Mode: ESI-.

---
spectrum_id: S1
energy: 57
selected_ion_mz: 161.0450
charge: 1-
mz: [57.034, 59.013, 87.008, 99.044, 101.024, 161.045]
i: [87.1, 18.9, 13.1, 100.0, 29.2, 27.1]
label: ["C3H5O- (loss of C3H4O4)", "C2H3O2- acetate or sugar cross-ring ion", null, "C5H7O2- (loss of CH2O3)", "C4H5O3- from *C(C)(O)CC(=O)O", "C6H9O5- (precursor)"]
Annotation: [M-H]-, C6H10O5, CC(O)(CC(=O)O)CC(=O)O, Meglutol [level 2] Stereochemistry is not determined. Class: Fatty Acyls. Retention time: 1.8 min.

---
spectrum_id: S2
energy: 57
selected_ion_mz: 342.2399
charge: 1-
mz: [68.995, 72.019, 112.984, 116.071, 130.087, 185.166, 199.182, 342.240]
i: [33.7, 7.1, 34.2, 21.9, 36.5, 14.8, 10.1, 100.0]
label: [null, null, null, "C5H10NO2-", "C6H12NO2-", "C10H21N2O- (loss of C7H11NO3)", "C11H23N2O- (loss of C6H9NO3)", "C17H32N3O4- (precursor)"]
Annotation: C17H32N3O4-; most likely C17H33N3O4 as [M-H]-. No structure assigned. Confidence 0.91. Retention time: 2.0 min.

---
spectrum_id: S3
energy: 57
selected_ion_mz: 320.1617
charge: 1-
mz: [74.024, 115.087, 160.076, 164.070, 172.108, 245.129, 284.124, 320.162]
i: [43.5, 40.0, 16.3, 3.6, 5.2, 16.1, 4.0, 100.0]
label: ["C2H4NO2-", "C5H11N2O-", "C10H10NO- (loss of C6H12N2O3)", "C9H10NO2- (loss of C7H12N2O2)", "C7H14N3O2- (loss of C9H8O2)", "C14H17N2O2- (loss of C2H5NO2)", null, "C16H22N3O4- (precursor)"]
Annotation: Ion formula C16H22N3O4-; adduct and structure open. Likely class: Polypeptides. Confidence 1.00. Retention time: 2.4 min.

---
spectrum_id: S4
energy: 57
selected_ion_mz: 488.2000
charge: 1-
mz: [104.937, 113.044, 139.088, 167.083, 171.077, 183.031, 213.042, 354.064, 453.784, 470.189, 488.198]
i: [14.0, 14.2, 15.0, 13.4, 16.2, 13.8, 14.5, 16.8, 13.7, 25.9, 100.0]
label: [null, null, null, "C8H11N2O2-", null, null, null, null, null, "C23H23F3N7O- (loss of H2O)", "C23H25F3N7O2- (precursor)"]
Annotation: Formula only (level 4): C23H26F3N7O2, [M-H]-. Retention time: 3.0 min.

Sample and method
MS platform: Thermo Q Exactive HF hybrid Orbitrap
Run details: run type: medium control; dose: 20 µM; medium: Brain Heart Infusion; treatment: Sumatriptansuccinate; material: bacterial growth medium
Study: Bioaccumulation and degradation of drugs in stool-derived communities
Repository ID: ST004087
